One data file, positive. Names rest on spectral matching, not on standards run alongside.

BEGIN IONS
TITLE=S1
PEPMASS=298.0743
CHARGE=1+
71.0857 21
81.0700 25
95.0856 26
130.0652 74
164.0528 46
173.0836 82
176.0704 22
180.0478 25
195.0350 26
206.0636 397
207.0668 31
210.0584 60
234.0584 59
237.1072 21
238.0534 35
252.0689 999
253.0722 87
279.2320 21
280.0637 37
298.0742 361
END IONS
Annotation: Ion formula C13H16NO5S+; adduct and structure open. (p = 0.98). Observed at 2.1 min.
Assigned peaks: 130.0652 C9H8N+; 164.0528 C9H10NS+; 206.0636 C11H12NOS+; 210.0584 C10H12NO2S+; 234.0584 C12H12NO2S+; 252.0689 C12H14NO3S+; 298.0742 precursor

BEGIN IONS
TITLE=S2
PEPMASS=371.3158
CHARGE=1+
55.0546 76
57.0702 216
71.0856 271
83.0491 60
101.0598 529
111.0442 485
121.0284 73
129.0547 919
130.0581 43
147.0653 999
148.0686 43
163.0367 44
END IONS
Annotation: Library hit: Di(2-ethylhexyl) adipate; C22H42O4; [M+H]+; CCCCC(CC)COC(=O)CCCCC(=O)OCC(CC)CCCC. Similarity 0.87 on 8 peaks. Observed at 2.1 min.
Assigned peaks: 55.0546 C4H7+; 57.0702 C4H9+; 71.0856 C5H11+; 83.0491 C5H7O+; 101.0598 C5H9O2+; 111.0442 C6H7O2+; 129.0547 C6H9O3+; 147.0653 C6H11O4+

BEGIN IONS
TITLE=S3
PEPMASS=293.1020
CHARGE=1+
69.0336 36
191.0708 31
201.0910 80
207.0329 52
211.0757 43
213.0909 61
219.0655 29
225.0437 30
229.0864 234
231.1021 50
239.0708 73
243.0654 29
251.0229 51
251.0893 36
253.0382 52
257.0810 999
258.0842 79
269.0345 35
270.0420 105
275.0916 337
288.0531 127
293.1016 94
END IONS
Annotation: Tentative: Altenuene (C15H16O6, [M+H]+), COc1cc(O)c2c(c1)C1=CC(O)C(O)CC1(C)OC2=O, or a close isomer. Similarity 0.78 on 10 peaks. Observed at 1.8 min.
Assigned peaks: 69.0336 C4H5O+; 201.0910 C13H13O2+; 211.0757 C14H11O2+; 213.0909 C14H13O2+; 229.0864 C14H13O3+; 231.1021 C14H15O3+; 239.0708 C15H11O3+; 257.0810 C15H13O4+; 275.0916 C15H15O5+; 293.1016 precursor

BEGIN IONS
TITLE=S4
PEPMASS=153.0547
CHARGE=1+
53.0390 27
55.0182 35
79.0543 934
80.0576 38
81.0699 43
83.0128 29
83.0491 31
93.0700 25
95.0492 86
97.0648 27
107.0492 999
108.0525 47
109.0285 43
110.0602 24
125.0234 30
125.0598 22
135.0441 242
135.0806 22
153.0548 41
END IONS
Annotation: Ion formula C8H9O3+; adduct and structure open. (p = 1.00). Observed at 2.0 min.
Assigned peaks: 79.0543 C6H7+; 81.0699 C6H9+; 95.0492 C6H7O+; 107.0492 C7H7O+; 109.0285 C6H5O2+; 135.0441 C8H7O2+; 153.0548 precursor

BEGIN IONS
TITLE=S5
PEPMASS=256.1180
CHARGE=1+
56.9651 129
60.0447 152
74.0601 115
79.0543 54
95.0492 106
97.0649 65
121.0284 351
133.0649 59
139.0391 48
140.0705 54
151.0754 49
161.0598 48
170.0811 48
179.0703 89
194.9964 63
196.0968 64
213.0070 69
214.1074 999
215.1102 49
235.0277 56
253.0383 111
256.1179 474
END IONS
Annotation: Ion formula C12H18NO5+; adduct and structure open. (p = 0.99). Observed at 1.9 min.
Assigned peaks: 60.0447 C2H6NO+; 74.0601 C3H8NO+; 79.0543 C6H7+; 95.0492 C6H7O+; 97.0649 C6H9O+; 121.0284 C7H5O2+; 133.0649 C9H9O+; 139.0391 C7H7O3+; 140.0705 C7H10NO2+; 151.0754 C9H11O2+; 161.0598 C10H9O2+; 170.0811 C8H12NO3+; 179.0703 C10H11O3+; 196.0968 C10H14NO3+; 214.1074 C10H16NO4+; 256.1179 precursor

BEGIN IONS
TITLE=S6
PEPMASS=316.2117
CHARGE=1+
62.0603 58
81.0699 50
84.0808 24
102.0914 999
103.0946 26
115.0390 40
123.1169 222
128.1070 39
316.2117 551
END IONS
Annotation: Ion C16H30NO5+, likely [M+H]+ of C16H29NO5; structure open. Likely class: Fatty Acyls. (p = 0.91). Observed at 2.0 min.
Assigned peaks: 62.0603 C2H8NO+; 81.0699 C6H9+; 102.0914 C5H12NO+; 123.1169 C9H15+; 316.2117 precursor
Candidates for C16H29NO5 [M+H]+, with the chance of each: COC(=O)CCC(=O)OCCN1C(C)(C)CC(O)CC1(C)C: 0.11; CC1(C)CC(OC(=O)CCCC(=O)O)CC(C)(C)N1CCO (in silico): 0.03; COC(=O)CCC(=O)OC1CC(C)(C)N(CCO)C(C)(C)C1 (in silico): 0.03; not listed: 0.83

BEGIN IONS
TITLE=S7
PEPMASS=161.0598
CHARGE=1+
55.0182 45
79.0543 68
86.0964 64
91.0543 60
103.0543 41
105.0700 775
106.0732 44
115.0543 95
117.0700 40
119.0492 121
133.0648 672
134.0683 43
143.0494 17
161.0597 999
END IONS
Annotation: Ion formula C10H9O2+; adduct and structure open. (p = 1.00). Observed at 2.0 min.
Assigned peaks: 55.0182 C3H3O+; 79.0543 C6H7+; 91.0543 C7H7+; 103.0543 C8H7+; 105.0700 C8H9+; 115.0543 C9H7+; 117.0700 C9H9+; 119.0492 C8H7O+; 133.0648 C9H9O+; 161.0597 precursor

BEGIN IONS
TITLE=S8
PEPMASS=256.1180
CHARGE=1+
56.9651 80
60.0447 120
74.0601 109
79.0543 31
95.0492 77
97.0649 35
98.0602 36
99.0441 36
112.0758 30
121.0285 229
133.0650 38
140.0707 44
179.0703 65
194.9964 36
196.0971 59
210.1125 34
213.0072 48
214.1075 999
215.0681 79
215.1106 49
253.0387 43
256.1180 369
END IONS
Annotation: Ion formula probably C12H18NO5+. (p = 0.81). Observed at 2.1 min.
Assigned peaks: 60.0447 C2H6NO+; 74.0601 C3H8NO+; 95.0492 C6H7O+; 121.0285 C7H5O2+; 140.0707 C7H10NO2+; 179.0703 C10H11O3+; 196.0971 C10H14NO3+; 214.1075 C10H16NO4+; 256.1180 precursor

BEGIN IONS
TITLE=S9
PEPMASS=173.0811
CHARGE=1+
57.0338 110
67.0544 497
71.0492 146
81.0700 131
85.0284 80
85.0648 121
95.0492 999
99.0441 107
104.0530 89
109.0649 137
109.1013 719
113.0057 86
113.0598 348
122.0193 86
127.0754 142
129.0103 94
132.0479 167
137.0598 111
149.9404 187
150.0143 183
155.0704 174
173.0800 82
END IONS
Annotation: Ion formula C8H13O4+; adduct and structure open. (p = 1.00). Observed at 1.8 min.
Assigned peaks: 57.0338 C3H5O+; 67.0544 C5H7+; 71.0492 C4H7O+; 81.0700 C6H9+; 85.0284 C4H5O2+; 85.0648 C5H9O+; 95.0492 C6H7O+; 99.0441 C5H7O2+; 109.0649 C7H9O+; 113.0598 C6H9O2+; 127.0754 C7H11O2+; 137.0598 C8H9O2+; 155.0704 C8H11O3+; 173.0800 precursor

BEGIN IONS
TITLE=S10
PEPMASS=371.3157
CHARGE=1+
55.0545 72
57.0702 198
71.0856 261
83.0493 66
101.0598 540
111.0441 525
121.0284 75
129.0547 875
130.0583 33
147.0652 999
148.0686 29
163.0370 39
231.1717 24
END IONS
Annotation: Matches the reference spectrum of Di(2-ethylhexyl) adipate. Formula C22H42O4, ion [M+H]+, structure CCCCC(CC)COC(=O)CCCCC(=O)OCC(CC)CCCC. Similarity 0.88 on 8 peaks. Observed at 1.9 min.
Assigned peaks: 55.0545 C4H7+; 57.0702 C4H9+; 71.0856 C5H11+; 83.0493 C5H7O+; 101.0598 C5H9O2+; 111.0441 C6H7O2+; 129.0547 C6H9O3+; 147.0652 C6H11O4+

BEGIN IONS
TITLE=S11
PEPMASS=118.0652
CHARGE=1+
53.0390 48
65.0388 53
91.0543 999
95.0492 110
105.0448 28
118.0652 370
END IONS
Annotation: Ion formula C8H8N+; adduct and structure open. (p = 1.00). Observed at 2.0 min.
Assigned peaks: 53.0390 C4H5+; 65.0388 C5H5+; 91.0543 C7H7+; 118.0652 precursor

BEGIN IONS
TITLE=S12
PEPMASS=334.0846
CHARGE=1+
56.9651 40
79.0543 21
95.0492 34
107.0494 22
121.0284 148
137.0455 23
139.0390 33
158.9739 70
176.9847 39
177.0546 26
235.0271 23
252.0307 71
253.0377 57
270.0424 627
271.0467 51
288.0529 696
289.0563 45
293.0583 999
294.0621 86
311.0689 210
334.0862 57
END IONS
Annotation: No confident match or formula. Observed at 1.8 min.

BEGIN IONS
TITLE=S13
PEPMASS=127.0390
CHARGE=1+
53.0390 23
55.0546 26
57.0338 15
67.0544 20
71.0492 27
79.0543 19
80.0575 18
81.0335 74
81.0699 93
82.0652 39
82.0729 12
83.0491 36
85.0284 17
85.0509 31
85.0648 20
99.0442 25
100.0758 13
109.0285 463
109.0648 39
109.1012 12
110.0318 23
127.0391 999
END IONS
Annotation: Ion formula C6H7O3+; adduct and structure open. (p = 1.00). Observed at 1.9 min.
Assigned peaks: 53.0390 C4H5+; 55.0546 C4H7+; 71.0492 C4H7O+; 81.0335 C5H5O+; 83.0491 C5H7O+; 99.0442 C5H7O2+; 109.0285 C6H5O2+; 127.0391 precursor

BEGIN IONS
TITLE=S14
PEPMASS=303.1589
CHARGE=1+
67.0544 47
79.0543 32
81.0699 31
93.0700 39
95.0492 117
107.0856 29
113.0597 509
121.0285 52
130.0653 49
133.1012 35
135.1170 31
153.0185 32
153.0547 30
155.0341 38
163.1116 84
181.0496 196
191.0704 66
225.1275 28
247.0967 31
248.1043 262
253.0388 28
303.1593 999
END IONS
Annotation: Ion formula C18H23O4+; adduct and structure open. (p = 0.98). Observed at 2.0 min.
Assigned peaks: 67.0544 C5H7+; 79.0543 C6H7+; 81.0699 C6H9+; 93.0700 C7H9+; 95.0492 C6H7O+; 107.0856 C8H11+; 113.0597 C6H9O2+; 121.0285 C7H5O2+; 133.1012 C10H13+; 135.1170 C10H15+; 153.0185 C7H5O4+; 153.0547 C8H9O3+; 155.0341 C7H7O4+; 163.1116 C11H15O+; 181.0496 C9H9O4+; 191.0704 C11H11O3+; 225.1275 C16H17O+; 247.0967 C14H15O4+; 248.1043 C14H16O4+•; 303.1593 precursor

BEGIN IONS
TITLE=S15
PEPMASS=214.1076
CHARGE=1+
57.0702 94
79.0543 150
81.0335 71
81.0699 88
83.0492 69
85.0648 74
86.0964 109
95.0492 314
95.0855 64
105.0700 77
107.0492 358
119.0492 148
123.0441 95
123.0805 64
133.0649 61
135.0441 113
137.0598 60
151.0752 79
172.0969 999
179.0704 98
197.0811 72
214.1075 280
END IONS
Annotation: Ion formula C10H16NO4+; adduct and structure open. (p = 1.00). Observed at 2.1 min.
Assigned peaks: 57.0702 C4H9+; 79.0543 C6H7+; 81.0335 C5H5O+; 81.0699 C6H9+; 83.0492 C5H7O+; 85.0648 C5H9O+; 95.0492 C6H7O+; 95.0855 C7H11+; 105.0700 C8H9+; 107.0492 C7H7O+; 119.0492 C8H7O+; 123.0441 C7H7O2+; 123.0805 C8H11O+; 133.0649 C9H9O+; 135.0441 C8H7O2+; 137.0598 C8H9O2+; 151.0752 C9H11O2+; 172.0969 C8H14NO3+; 179.0704 C10H11O3+; 197.0811 C10H13O4+; 214.1075 precursor

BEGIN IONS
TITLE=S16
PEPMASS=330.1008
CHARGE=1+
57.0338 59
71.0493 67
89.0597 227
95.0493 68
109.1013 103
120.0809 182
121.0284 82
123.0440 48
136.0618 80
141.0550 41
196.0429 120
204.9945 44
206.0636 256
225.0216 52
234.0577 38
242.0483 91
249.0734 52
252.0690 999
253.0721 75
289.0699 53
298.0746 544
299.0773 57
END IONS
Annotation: Ion C14H20NO6S+, likely [M+H]+ of C14H19NO6S; structure open. (p = 0.94). Observed at 1.9 min.
Assigned peaks: 57.0338 C3H5O+; 71.0493 C4H7O+; 89.0597 C4H9O2+; 95.0493 C6H7O+; 109.1013 C8H13+; 120.0809 C8H10N+; 121.0284 C7H5O2+; 123.0440 C7H7O2+; 141.0550 C7H9O3+; 196.0429 C9H10NO2S+; 206.0636 C11H12NOS+; 225.0216 C10H9O4S+; 242.0483 C10H12NO4S+; 252.0690 C12H14NO3S+; 298.0746 C13H16NO5S+

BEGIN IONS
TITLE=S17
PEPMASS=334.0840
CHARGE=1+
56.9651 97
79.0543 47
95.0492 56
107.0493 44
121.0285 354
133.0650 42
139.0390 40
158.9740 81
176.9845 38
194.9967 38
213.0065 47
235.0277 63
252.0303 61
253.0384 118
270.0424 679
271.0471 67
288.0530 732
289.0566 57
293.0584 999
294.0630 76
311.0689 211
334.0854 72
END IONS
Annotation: Unknown. Observed at 2.0 min.

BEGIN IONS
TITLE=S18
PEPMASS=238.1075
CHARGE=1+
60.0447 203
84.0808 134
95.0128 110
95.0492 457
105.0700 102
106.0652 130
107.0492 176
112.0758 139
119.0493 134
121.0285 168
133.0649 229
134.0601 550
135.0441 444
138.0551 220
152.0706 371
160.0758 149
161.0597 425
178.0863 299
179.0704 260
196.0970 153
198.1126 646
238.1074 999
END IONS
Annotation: Ion formula C12H16NO4+; adduct and structure open. (p = 0.99). Observed at 2.1 min.
Assigned peaks: 60.0447 C2H6NO+; 84.0808 C5H10N+; 95.0128 C5H3O2+; 95.0492 C6H7O+; 105.0700 C8H9+; 106.0652 C7H8N+; 107.0492 C7H7O+; 112.0758 C6H10NO+; 119.0493 C8H7O+; 121.0285 C7H5O2+; 133.0649 C9H9O+; 134.0601 C8H8NO+; 135.0441 C8H7O2+; 138.0551 C7H8NO2+; 152.0706 C8H10NO2+; 160.0758 C10H10NO+; 161.0597 C10H9O2+; 178.0863 C10H12NO2+; 179.0704 C10H11O3+; 196.0970 C10H14NO3+; 238.1074 precursor

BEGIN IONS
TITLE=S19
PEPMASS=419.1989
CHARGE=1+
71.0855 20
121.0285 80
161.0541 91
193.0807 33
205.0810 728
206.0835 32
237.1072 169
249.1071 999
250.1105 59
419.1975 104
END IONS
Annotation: Unassigned. Observed at 2.0 min.

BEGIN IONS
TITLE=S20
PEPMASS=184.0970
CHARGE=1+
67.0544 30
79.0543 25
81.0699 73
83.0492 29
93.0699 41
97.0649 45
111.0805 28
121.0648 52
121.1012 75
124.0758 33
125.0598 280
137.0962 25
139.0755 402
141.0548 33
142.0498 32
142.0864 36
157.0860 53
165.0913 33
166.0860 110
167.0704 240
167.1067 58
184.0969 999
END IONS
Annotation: Ion formula C9H14NO3+; adduct and structure open. (p = 1.00). Observed at 2.0 min.
Assigned peaks: 67.0544 C5H7+; 79.0543 C6H7+; 81.0699 C6H9+; 83.0492 C5H7O+; 93.0699 C7H9+; 97.0649 C6H9O+; 111.0805 C7H11O+; 121.0648 C8H9O+; 124.0758 C7H10NO+; 125.0598 C7H9O2+; 139.0755 C8H11O2+; 141.0548 C7H9O3+; 142.0498 C6H8NO3+; 142.0864 C7H12NO2+; 157.0860 C8H13O3+; 166.0860 C9H12NO2+; 167.0704 C9H11O3+; 184.0969 precursor

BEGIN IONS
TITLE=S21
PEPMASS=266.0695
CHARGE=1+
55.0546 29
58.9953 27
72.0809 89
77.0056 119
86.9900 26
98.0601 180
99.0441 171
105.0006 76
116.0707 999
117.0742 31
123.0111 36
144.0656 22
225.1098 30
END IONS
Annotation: Formula only (level 4): C9H15NO6S, [M+H]+. Observed at 2.1 min.
Assigned peaks: 72.0809 C4H10N+; 77.0056 C2H5OS+; 98.0601 C5H8NO+; 99.0441 C5H7O2+; 105.0006 C3H5O2S+; 116.0707 C5H10NO2+

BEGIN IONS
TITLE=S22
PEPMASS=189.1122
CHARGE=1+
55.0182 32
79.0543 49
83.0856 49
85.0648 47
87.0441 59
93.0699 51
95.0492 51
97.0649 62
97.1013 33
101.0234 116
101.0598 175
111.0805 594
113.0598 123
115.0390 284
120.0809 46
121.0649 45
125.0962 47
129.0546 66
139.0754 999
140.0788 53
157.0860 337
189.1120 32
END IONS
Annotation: Ion formula C9H17O4+; adduct and structure open. (p = 1.00). Observed at 2.1 min.
Assigned peaks: 79.0543 C6H7+; 83.0856 C6H11+; 85.0648 C5H9O+; 87.0441 C4H7O2+; 93.0699 C7H9+; 95.0492 C6H7O+; 97.0649 C6H9O+; 101.0234 C4H5O3+; 101.0598 C5H9O2+; 111.0805 C7H11O+; 113.0598 C6H9O2+; 115.0390 C5H7O3+; 121.0649 C8H9O+; 125.0962 C8H13O+; 129.0546 C6H9O3+; 139.0754 C8H11O2+; 157.0860 C8H13O3+; 189.1120 precursor

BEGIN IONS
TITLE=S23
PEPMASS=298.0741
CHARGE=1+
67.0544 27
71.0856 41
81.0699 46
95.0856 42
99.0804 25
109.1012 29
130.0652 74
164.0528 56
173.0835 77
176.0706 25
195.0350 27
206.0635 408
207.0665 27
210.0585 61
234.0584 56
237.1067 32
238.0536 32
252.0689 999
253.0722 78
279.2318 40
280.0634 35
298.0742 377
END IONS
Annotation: Ion formula C13H16NO5S+; adduct and structure open. (p = 0.98). Observed at 1.9 min.
Assigned peaks: 71.0856 C5H11+; 81.0699 C6H9+; 95.0856 C7H11+; 130.0652 C9H8N+; 164.0528 C9H10NS+; 206.0635 C11H12NOS+; 210.0585 C10H12NO2S+; 234.0584 C12H12NO2S+; 252.0689 C12H14NO3S+; 298.0742 precursor

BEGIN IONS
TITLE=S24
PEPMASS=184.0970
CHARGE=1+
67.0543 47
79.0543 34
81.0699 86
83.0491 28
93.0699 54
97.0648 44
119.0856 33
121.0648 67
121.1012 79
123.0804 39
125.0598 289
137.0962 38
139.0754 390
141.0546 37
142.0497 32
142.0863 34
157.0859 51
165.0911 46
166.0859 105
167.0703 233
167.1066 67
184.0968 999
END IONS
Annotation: Ion C9H14NO3+, likely [M+H]+ of C9H13NO3; structure open. (p = 0.93). Observed at 1.8 min.
Assigned peaks: 67.0543 C5H7+; 79.0543 C6H7+; 81.0699 C6H9+; 83.0491 C5H7O+; 93.0699 C7H9+; 97.0648 C6H9O+; 121.0648 C8H9O+; 123.0804 C8H11O+; 125.0598 C7H9O2+; 139.0754 C8H11O2+; 141.0546 C7H9O3+; 142.0497 C6H8NO3+; 142.0863 C7H12NO2+; 157.0859 C8H13O3+; 166.0859 C9H12NO2+; 167.0703 C9H11O3+; 184.0968 precursor
Candidates for C9H13NO3 [M+H]+, with the chance of each: 3-Aipta, CC(=O)C1=C(O)C(C(C)C)NC1=O: 0.20; not listed: 0.80

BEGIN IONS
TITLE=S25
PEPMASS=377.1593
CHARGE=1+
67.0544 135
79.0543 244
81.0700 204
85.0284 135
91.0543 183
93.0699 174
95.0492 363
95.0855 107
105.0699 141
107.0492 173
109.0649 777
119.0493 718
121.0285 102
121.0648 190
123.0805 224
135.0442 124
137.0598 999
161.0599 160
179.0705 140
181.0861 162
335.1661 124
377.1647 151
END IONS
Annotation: Ion formula C20H25O7+; adduct and structure open. (p = 0.99). Observed at 1.9 min.
Assigned peaks: 67.0544 C5H7+; 79.0543 C6H7+; 81.0700 C6H9+; 85.0284 C4H5O2+; 91.0543 C7H7+; 93.0699 C7H9+; 95.0492 C6H7O+; 95.0855 C7H11+; 105.0699 C8H9+; 107.0492 C7H7O+; 109.0649 C7H9O+; 119.0493 C8H7O+; 121.0285 C7H5O2+; 121.0648 C8H9O+; 123.0805 C8H11O+; 135.0442 C8H7O2+; 137.0598 C8H9O2+; 161.0599 C10H9O2+; 179.0705 C10H11O3+; 181.0861 C10H13O3+

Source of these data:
Organism: Alternaria
Instrument: Q Exactive
Study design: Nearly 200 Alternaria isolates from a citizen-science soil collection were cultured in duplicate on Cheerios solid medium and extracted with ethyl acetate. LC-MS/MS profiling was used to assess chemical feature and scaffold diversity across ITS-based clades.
Material: fungal culture extract
Extract: ethyl acetate
Method: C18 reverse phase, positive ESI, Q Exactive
Time: 3 weeks
Data set: Chemical and Genetic Fungal Diversity
Tags: LCMS, ALTERNARIA
